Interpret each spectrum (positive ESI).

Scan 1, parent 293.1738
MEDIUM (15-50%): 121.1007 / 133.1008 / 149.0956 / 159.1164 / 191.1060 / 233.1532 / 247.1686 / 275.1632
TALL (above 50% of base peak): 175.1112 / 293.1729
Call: Level 3: related to the [M+H-H2O]+ ion of Dihydroartemisinin, CC1CCC2C(C)C(O)OC3OC4(C)CCC1C32OO4, with +C2H2 (+26.0157 Da). 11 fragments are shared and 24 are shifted. Ion formula C17H25O4+. The link is tentative. tR 8.7 min.
Fragment ions: 149.0956 C10H13O+ | 159.1164 C12H15+ | 175.1112 C12H15O+ | 191.1060 C12H15O2+ | 233.1532 C15H21O2+ loss of C2H4O2 | 247.1686 C16H23O2+ loss of CH2O2 | 275.1632 C17H23O3+ loss of H2O | 293.1729 precursor

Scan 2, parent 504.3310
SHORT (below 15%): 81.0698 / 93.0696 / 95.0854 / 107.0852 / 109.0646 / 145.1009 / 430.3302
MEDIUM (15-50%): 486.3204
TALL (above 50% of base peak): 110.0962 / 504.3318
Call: Ion formula C29H46NO6+; adduct and structure open. tR 7.2 min.
Fragment ions: 81.0698 C6H9+ | 93.0696 C7H9+ | 109.0646 C7H9O+ | 110.0962 C7H12N+ | 430.3302 C27H44NO3+ loss of C2H2O3 | 486.3204 C29H44NO5+ loss of H2O | 504.3318 precursor

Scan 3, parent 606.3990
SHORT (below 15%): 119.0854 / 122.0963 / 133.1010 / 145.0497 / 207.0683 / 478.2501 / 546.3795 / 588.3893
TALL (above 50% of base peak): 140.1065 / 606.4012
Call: Best ion formula, uncertain: C34H56NO8+. tR 7.9 min.
Fragment ions: 119.0854 C9H11+ | 122.0963 C8H12N+ | 140.1065 C8H14NO+ | 145.0497 C6H9O4+ | 546.3795 C32H52NO6+ loss of C2H4O2 | 588.3893 C34H54NO7+ loss of H2O | 606.4012 precursor

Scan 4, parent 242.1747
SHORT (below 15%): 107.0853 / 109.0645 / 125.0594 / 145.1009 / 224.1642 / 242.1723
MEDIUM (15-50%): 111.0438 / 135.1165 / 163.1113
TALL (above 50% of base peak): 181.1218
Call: Ion formula C13H24NO3+; adduct and structure open. tR 6.8 min.
Fragment ions: 107.0853 C8H11+ | 109.0645 C7H9O+ | 111.0438 C6H7O2+ | 125.0594 C7H9O2+ | 135.1165 C10H15+ | 163.1113 C11H15O+ loss of C2H9NO2 | 181.1218 C11H17O2+ loss of C2H7NO | 224.1642 C13H22NO2+ loss of H2O | 242.1723 precursor

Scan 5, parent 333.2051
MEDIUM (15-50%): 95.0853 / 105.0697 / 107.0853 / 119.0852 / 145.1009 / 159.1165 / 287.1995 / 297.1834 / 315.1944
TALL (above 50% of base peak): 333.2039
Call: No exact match. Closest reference: 12,15-dihydroxy-7-methyl-8-oxabicyclo[11.3.0]hexadeca-2,10-dien-9-one, CC1CCCC=CC2CC(O)CC2C(O)C=CC(=O)O1 ([M+H-H2O]+ 263.1642), shifted by +70.0419 (+C4H6O). 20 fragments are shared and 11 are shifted. That gives C20H29O4+. Treat the relationship as a lead only. tR 8.8 min.
Fragment ions: 95.0853 C7H11+ | 105.0697 C8H9+ | 107.0853 C8H11+ | 119.0852 C9H11+ | 159.1165 C12H15+ | 287.1995 C19H27O2+ loss of CH2O2 | 297.1834 C20H25O2+ loss of 2 H2O | 315.1944 C20H27O3+ loss of H2O | 333.2039 precursor

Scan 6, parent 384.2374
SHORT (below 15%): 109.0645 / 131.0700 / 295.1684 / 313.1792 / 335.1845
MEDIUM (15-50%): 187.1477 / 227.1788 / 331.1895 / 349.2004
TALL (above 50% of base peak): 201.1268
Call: Likely formula C20H30O6 ([M+NH4]+, ion C20H34NO6+). tR 8.6 min.
Fragment ions: 109.0645 C7H9O+ | 131.0700 C6H11O3+ | 187.1477 C14H19+ | 201.1268 C14H17O+ | 227.1788 C17H23+ | 295.1684 C20H23O2+ loss of H11NO4 | 313.1792 C20H25O3+ loss of H9NO3 | 331.1895 C20H27O4+ loss of 2 H2O + NH3 | 335.1845 C19H27O5+ loss of CH7NO | 349.2004 C20H29O5+ loss of H2O + NH3

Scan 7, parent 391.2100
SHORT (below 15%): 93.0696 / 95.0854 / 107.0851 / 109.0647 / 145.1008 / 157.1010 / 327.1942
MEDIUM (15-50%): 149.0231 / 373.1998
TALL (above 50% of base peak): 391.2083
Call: Ion formula C22H31O6+; adduct and structure open. tR 8.2 min.
Fragment ions: 93.0696 C7H9+ | 95.0854 C7H11+ | 107.0851 C8H11+ | 109.0647 C7H9O+ | 149.0231 C8H5O3+ | 157.1010 C12H13+ | 327.1942 C21H27O3+ loss of CH2O2 + H2O | 373.1998 C22H29O5+ loss of H2O | 391.2083 precursor

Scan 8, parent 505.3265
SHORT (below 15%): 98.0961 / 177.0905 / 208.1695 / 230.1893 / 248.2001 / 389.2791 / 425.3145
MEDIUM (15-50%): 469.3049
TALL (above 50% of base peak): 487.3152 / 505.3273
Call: Ion formula C28H45N2O6+; adduct and structure open. tR 7.3 min.
Fragment ions: 177.0905 C11H13O2+ | 389.2791 C23H37N2O3+ | 425.3145 C27H41N2O2+ loss of CH4O4 | 469.3049 C28H41N2O4+ loss of 2 H2O | 487.3152 C28H43N2O5+ loss of H2O | 505.3273 precursor

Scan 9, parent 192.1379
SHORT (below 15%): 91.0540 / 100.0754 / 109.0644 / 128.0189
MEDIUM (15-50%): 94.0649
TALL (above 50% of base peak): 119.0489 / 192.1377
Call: Best structure, with high confidence: DEET, CCN(CC)C(=O)c1cccc(C)c1 (C12H17NO, [M+H]+). tR 7.8 min.
Fragment ions: 94.0649 C6H8N+ loss of C6H10O | 100.0754 C5H10NO+ loss of C7H8 | 119.0489 C8H7O+ loss of C4H11N | 192.1377 precursor
Structure candidates for C12H17NO [M+H]+, most likely first: DEET, CCN(CC)C(=O)c1cccc(C)c1, p=0.92 | something else, p=0.08

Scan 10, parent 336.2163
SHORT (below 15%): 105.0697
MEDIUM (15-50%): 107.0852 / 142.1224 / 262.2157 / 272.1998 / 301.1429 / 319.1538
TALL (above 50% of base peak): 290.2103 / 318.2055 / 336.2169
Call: Ion formula C19H30NO4+; adduct and structure open. tR 6.7 min.
Fragment ions: 105.0697 C8H9+ | 107.0852 C8H11+ | 142.1224 C8H16NO+ | 262.2157 C17H28NO+ loss of C2H2O3 | 272.1998 C18H26NO+ loss of CH2O2 + H2O | 290.2103 C18H28NO2+ loss of CH2O2 | 318.2055 C19H28NO3+ loss of H2O | 336.2169 precursor

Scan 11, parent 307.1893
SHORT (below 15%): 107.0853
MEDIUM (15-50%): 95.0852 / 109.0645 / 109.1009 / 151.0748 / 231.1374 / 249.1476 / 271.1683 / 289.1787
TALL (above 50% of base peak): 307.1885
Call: Level 3: related to the [M+H]+ ion of parthenolide, C=C1C(=O)OC2C1CCC(C)=CCCC1(C)OC21, with +C3H6O (+58.0419 Da). (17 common, 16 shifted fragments) Likely C18H26O4, observed as [M+H]+. The scaffold is a hypothesis. tR 7.8 min.
Fragment ions: 95.0852 C7H11+ | 107.0853 C8H11+ | 109.0645 C7H9O+ | 109.1009 C8H13+ | 151.0748 C9H11O2+ | 231.1374 C15H19O2+ loss of C3H8O2 | 249.1476 C15H21O3+ loss of C3H6O | 271.1683 C18H23O2+ loss of 2 H2O | 289.1787 C18H25O3+ loss of H2O | 307.1885 precursor

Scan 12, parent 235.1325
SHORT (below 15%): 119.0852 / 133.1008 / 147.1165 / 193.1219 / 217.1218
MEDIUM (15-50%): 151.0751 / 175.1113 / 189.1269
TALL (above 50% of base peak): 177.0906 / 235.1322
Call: Level 3: related to the [M+H-H2O]+ ion of artemisinin, CC1CCC2C(C)C(=O)OC3OC4(C)CCC1C32OO4, with -CH2O (-30.0106 Da). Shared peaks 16, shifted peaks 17. That gives C14H19O3+. Treat the relationship as a lead only. tR 7.1 min.
Fragment ions: 119.0852 C9H11+ | 147.1165 C11H15+ loss of C3H4O3 | 151.0751 C9H11O2+ loss of C5H8O | 175.1113 C12H15O+ loss of C2H4O2 | 177.0906 C11H13O2+ loss of C3H6O | 189.1269 C13H17O+ loss of CH2O2 | 217.1218 C14H17O2+ loss of H2O | 235.1322 precursor

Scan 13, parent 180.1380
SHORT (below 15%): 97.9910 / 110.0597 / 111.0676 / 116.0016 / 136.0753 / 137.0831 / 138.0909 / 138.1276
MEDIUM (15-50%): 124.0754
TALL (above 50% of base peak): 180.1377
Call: Ion formula C11H18NO+; adduct and structure open. tR 8.6 min.
Fragment ions: 110.0597 C6H8NO+ loss of C5H10 | 124.0754 C7H10NO+ loss of C4H8 | 136.0753 C8H10NO+ loss of C3H8 | 137.0831 C8H11NO+• | 138.0909 C8H12NO+ loss of C3H6 | 180.1377 precursor

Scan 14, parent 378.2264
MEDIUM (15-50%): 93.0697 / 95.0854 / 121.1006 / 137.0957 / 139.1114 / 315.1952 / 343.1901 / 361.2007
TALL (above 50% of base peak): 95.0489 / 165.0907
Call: Ion formula C21H32NO5+; adduct and structure open. tR 8.7 min.
Fragment ions: 93.0697 C7H9+ | 95.0489 C6H7O+ | 95.0854 C7H11+ | 137.0957 C9H13O+ | 139.1114 C9H15O+ | 165.0907 C10H13O2+ | 315.1952 C20H27O3+ loss of CH5NO2 | 343.1901 C21H27O4+ loss of H2O + NH3 | 361.2007 C21H29O5+ loss of NH3

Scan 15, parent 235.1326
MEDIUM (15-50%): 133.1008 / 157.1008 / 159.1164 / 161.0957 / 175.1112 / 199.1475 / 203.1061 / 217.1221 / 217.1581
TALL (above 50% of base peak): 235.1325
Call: Ion formula C14H19O3+; adduct and structure open. tR 8.3 min.
Fragment ions: 157.1008 C12H13+ loss of C2H6O3 | 159.1164 C12H15+ loss of C2H4O3 | 161.0957 C11H13O+ loss of C3H6O2 | 175.1112 C12H15O+ loss of C2H4O2 | 203.1061 C13H15O2+ loss of CH4O | 217.1221 C14H17O2+ loss of H2O | 235.1325 precursor

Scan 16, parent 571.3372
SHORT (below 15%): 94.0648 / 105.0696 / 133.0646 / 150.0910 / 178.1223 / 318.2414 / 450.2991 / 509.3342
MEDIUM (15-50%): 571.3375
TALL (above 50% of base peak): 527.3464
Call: Likely formula C32H46N2O7 ([M+H]+, ion C32H47N2O7+). tR 6.8 min.
Fragment ions: 94.0648 C6H8N+ | 105.0696 C8H9+ | 133.0646 C9H9O+ | 150.0910 C9H12NO+ | 178.1223 C11H16NO+ | 318.2414 C20H32NO2+ | 450.2991 C29H40NO3+ | 509.3342 C31H45N2O4+ loss of CH2O3 | 527.3464 C31H47N2O5+ loss of CO2 | 571.3375 precursor

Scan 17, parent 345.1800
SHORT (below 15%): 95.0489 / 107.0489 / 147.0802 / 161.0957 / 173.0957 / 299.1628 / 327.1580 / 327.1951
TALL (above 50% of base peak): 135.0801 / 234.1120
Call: Ion formula C19H25N2O4+; adduct and structure open. tR 8.1 min.
Fragment ions: 107.0489 C7H7O+ | 135.0801 C9H11O+ | 173.0957 C12H13O+ | 234.1120 C13H16NO3+

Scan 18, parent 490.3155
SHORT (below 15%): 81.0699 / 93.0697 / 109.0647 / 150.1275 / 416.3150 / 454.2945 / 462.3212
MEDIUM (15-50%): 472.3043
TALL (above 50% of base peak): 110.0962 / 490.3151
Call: Ion formula C28H44NO6+; adduct and structure open. tR 7.0 min.
Fragment ions: 93.0697 C7H9+ | 110.0962 C7H12N+ | 416.3150 C26H42NO3+ loss of C2H2O3 | 472.3043 C28H42NO5+ loss of H2O | 490.3151 precursor

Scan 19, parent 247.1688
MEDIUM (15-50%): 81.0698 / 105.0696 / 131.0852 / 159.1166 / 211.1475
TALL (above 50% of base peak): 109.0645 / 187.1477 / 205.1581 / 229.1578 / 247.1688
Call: Ion formula C16H23O2+; adduct and structure open. tR 8.5 min.
Fragment ions: 81.0698 C6H9+ | 105.0696 C8H9+ | 109.0645 C7H9O+ | 131.0852 C10H11+ | 159.1166 C12H15+ loss of C4H8O2 | 187.1477 C14H19+ loss of C2H4O2 | 205.1581 C14H21O+ loss of C2H2O | 211.1475 C16H19+ loss of 2 H2O | 229.1578 C16H21O+ loss of H2O | 247.1688 precursor

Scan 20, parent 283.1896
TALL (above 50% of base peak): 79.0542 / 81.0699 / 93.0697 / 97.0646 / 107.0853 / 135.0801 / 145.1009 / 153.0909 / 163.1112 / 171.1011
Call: Ion formula C16H27O4+; adduct and structure open. tR 7.2 min.
Fragment ions: 79.0542 C6H7+ | 81.0699 C6H9+ | 93.0697 C7H9+ | 97.0646 C6H9O+ | 107.0853 C8H11+ | 135.0801 C9H11O+ | 153.0909 C9H13O2+ | 163.1112 C11H15O+ | 171.1011 C9H15O3+

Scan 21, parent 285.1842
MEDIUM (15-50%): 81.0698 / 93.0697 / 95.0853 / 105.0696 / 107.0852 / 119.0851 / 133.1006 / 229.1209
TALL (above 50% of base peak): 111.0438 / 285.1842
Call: Ion formula C19H25O2+; adduct and structure open. tR 7.6 min.
Fragment ions: 81.0698 C6H9+ | 93.0697 C7H9+ | 95.0853 C7H11+ | 105.0696 C8H9+ | 107.0852 C8H11+ | 111.0438 C6H7O2+ | 119.0851 C9H11+ | 229.1209 C15H17O2+ loss of C4H8 | 285.1842 precursor

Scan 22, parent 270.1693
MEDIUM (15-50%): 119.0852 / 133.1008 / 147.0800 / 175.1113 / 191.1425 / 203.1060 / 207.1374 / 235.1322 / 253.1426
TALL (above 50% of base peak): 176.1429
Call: Ion formula C14H24NO4+; adduct and structure open. tR 7.8 min.
Fragment ions: 119.0852 C9H11+ | 147.0800 C10H11O+ | 175.1113 C12H15O+ loss of C2H9NO3 | 176.1429 C12H18N+ loss of C2H6O4 | 191.1425 C13H19O+ loss of CH5NO3 | 203.1060 C13H15O2+ loss of CH9NO2 | 207.1374 C13H19O2+ loss of CH5NO2 | 235.1322 C14H19O3+ loss of H2O + NH3 | 253.1426 C14H21O4+ loss of NH3

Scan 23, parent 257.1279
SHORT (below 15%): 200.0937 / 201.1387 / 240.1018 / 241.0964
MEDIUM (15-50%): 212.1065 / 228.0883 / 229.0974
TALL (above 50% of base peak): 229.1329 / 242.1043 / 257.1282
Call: Ion formula C15H17N2O2+; adduct and structure open. tR 7.2 min.
Fragment ions: 200.0937 C12H12N2O+• | 201.1387 C13H17N2+ loss of C2O2 | 212.1065 C14H14NO+ loss of CH3NO | 228.0883 C13H12N2O2+• | 229.0974 C13H13N2O2+ loss of C2H4 | 229.1329 C14H17N2O+ loss of CO | 240.1018 C15H14NO2+ loss of NH3 | 241.0964 C14H13N2O2+ loss of CH4 | 242.1043 C14H14N2O2+• | 257.1282 precursor

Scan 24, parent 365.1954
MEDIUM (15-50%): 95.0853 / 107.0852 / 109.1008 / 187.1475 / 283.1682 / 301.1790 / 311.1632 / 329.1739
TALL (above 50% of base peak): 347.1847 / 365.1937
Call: Likely formula C20H28O6 ([M+H]+, ion C20H29O6+). tR 6.8 min.
Fragment ions: 95.0853 C7H11+ | 107.0852 C8H11+ | 109.1008 C8H13+ | 187.1475 C14H19+ | 283.1682 C19H23O2+ loss of CH6O4 | 301.1790 C19H25O3+ loss of CH2O2 + H2O | 311.1632 C20H23O3+ loss of 3 H2O | 329.1739 C20H25O4+ loss of 2 H2O | 347.1847 C20H27O5+ loss of H2O | 365.1937 precursor

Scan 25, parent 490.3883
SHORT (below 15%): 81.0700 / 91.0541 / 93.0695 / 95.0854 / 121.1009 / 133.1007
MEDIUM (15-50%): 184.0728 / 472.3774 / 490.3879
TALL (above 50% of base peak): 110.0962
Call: Ion formula C30H52NO4+; adduct and structure open. tR 9.0 min.
Fragment ions: 93.0695 C7H9+ | 110.0962 C7H12N+ | 184.0728 C9H12O4+• | 472.3774 C30H50NO3+ loss of H2O | 490.3879 precursor

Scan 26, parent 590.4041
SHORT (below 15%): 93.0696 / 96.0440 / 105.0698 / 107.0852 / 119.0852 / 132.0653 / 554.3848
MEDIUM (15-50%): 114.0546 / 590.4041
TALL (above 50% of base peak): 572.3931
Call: Ion formula C34H56NO7+; adduct and structure open. tR 7.5 min.
Fragment ions: 93.0696 C7H9+ | 96.0440 C5H6NO+ | 105.0698 C8H9+ | 107.0852 C8H11+ | 114.0546 C5H8NO2+ | 119.0852 C9H11+ | 132.0653 C5H10NO3+ | 554.3848 C34H52NO5+ loss of 2 H2O | 572.3931 C34H54NO6+ loss of H2O | 590.4041 precursor

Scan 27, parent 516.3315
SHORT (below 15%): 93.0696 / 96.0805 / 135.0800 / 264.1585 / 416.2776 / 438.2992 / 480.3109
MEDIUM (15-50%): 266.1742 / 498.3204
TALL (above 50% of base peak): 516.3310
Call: Ion formula C30H46NO6+; adduct and structure open. tR 7.7 min.
Fragment ions: 93.0696 C7H9+ | 96.0805 C6H10N+ | 135.0800 C9H11O+ | 264.1585 C15H22NO3+ | 266.1742 C15H24NO3+ | 416.2776 C25H38NO4+ | 438.2992 C28H40NO3+ loss of C2H6O3 | 480.3109 C30H42NO4+ loss of 2 H2O | 498.3204 C30H44NO5+ loss of H2O | 516.3310 precursor

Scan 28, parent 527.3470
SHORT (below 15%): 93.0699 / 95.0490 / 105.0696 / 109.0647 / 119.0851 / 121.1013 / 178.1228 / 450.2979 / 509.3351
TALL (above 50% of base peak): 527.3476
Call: Best ion formula, uncertain: C31H47N2O5+. tR 7.1 min.
Fragment ions: 93.0699 C7H9+ | 95.0490 C6H7O+ | 105.0696 C8H9+ | 109.0647 C7H9O+ | 119.0851 C9H11+ | 178.1228 C11H16NO+ | 450.2979 C29H40NO3+ loss of C2H7NO2 | 509.3351 C31H45N2O4+ loss of H2O | 527.3476 precursor

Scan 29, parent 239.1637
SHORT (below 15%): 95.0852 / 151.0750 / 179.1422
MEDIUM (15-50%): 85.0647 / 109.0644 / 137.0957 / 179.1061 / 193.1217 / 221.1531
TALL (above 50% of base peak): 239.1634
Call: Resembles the [M+H-H2O]+ spectrum of 5-hydroxyculmorin (CC1(C)C(O)CCC2(C)C3C(O)CC2(C)C(O)C31, m/z 237.1849); the precursor differs by +O -CH2. 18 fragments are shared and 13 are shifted. That gives C14H23O3+. The link is tentative. tR 9.0 min.
Fragment ions: 85.0647 C5H9O+ | 95.0852 C7H11+ | 109.0644 C7H9O+ | 137.0957 C9H13O+ | 151.0750 C9H11O2+ loss of C5H12O | 179.1061 C11H15O2+ loss of C3H8O | 179.1422 C12H19O+ loss of C2H4O2 | 221.1531 C14H21O2+ loss of H2O | 239.1634 precursor

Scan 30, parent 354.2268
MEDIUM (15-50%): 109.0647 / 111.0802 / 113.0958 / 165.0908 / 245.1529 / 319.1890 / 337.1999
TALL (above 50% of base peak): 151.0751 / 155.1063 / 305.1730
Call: Likely formula C19H28O5 ([M+NH4]+, ion C19H32NO5+). tR 9.0 min.
Fragment ions: 109.0647 C7H9O+ | 111.0802 C7H11O+ | 113.0958 C7H13O+ | 151.0751 C9H11O2+ | 155.1063 C9H15O2+ | 165.0908 C10H13O2+ | 245.1529 C16H21O2+ | 305.1730 C18H25O4+ loss of CH7NO | 319.1890 C19H27O4+ loss of H2O + NH3 | 337.1999 C19H29O5+ loss of NH3

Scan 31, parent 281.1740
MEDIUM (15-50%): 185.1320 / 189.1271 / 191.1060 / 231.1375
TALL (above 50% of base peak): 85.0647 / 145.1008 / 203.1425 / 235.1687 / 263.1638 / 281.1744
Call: Ion formula C16H25O4+; adduct and structure open. tR 8.6 min.
Fragment ions: 85.0647 C5H9O+ | 185.1320 C14H17+ loss of C2H8O4 | 189.1271 C13H17O+ loss of C3H8O3 | 191.1060 C12H15O2+ loss of C4H10O2 | 203.1425 C14H19O+ loss of C2H6O3 | 231.1375 C15H19O2+ loss of CH6O2 | 235.1687 C15H23O2+ loss of CH2O2 | 263.1638 C16H23O3+ loss of H2O | 281.1744 precursor

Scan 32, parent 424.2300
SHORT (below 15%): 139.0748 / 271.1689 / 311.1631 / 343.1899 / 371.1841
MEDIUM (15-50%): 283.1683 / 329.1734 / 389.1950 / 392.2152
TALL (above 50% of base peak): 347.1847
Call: Likely formula C22H30O7 ([M+NH4]+, ion C22H34NO7+). tR 7.6 min.
Fragment ions: 139.0748 C8H11O2+ | 271.1689 C18H23O2+ | 283.1683 C19H23O2+ | 311.1631 C20H23O3+ | 329.1734 C20H25O4+ loss of C2H9NO3 | 343.1899 C21H27O4+ loss of CH7NO3 | 347.1847 C20H27O5+ loss of C2H7NO2 | 371.1841 C22H27O5+ loss of 2 H2O + NH3 | 389.1950 C22H29O6+ loss of H2O + NH3

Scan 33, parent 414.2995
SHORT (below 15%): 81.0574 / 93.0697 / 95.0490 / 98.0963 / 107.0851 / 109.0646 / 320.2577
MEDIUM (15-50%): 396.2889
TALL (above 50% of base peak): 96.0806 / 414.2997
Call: Ion formula C26H40NO3+; adduct and structure open. tR 8.1 min.
Fragment ions: 93.0697 C7H9+ | 95.0490 C6H7O+ | 96.0806 C6H10N+ | 98.0963 C6H12N+ | 107.0851 C8H11+ | 109.0646 C7H9O+ | 320.2577 C20H34NO2+ loss of C6H6O | 396.2889 C26H38NO2+ loss of H2O | 414.2997 precursor

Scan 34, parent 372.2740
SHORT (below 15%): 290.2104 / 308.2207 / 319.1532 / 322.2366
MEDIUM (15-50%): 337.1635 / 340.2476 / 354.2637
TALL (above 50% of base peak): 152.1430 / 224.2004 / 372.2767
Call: No confident match or formula. tR 6.9 min.

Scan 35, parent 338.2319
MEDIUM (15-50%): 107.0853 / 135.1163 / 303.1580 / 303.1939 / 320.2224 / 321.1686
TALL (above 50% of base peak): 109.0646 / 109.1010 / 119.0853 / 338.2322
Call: Ion formula C19H32NO4+; adduct and structure open. tR 8.5 min.
Fragment ions: 107.0853 C8H11+ | 109.0646 C7H9O+ | 109.1010 C8H13+ | 119.0853 C9H11+ | 135.1163 C10H15+ | 303.1939 C19H27O3+ loss of H2O + NH3 | 320.2224 C19H30NO3+ loss of H2O | 338.2322 precursor

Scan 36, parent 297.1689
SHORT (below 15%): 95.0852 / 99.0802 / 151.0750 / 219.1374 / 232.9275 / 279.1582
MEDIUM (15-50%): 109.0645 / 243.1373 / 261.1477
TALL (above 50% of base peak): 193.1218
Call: Ion formula C16H25O5+; adduct and structure open. tR 8.1 min.
Fragment ions: 95.0852 C7H11+ | 99.0802 C6H11O+ | 109.0645 C7H9O+ | 151.0750 C9H11O2+ | 193.1218 C12H17O2+ | 219.1374 C14H19O2+ loss of C2H6O3 | 243.1373 C16H19O2+ loss of 3 H2O | 261.1477 C16H21O3+ loss of 2 H2O | 279.1582 C16H23O4+ loss of H2O

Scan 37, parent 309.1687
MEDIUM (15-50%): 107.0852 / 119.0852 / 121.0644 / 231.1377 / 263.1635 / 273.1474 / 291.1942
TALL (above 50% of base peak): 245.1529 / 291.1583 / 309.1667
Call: Unassigned. tR 7.3 min.

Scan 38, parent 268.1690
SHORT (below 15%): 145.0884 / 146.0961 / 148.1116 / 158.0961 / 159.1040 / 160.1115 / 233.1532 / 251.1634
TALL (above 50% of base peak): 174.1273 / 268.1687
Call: Likely formula C18H21NO ([M+H]+, ion C18H22NO+). tR 8.8 min.
Fragment ions: 146.0961 C10H12N+ | 148.1116 C10H14N+ | 158.0961 C11H12N+ | 159.1040 C11H13N+• | 174.1273 C12H16N+ loss of C6H6O | 268.1687 precursor
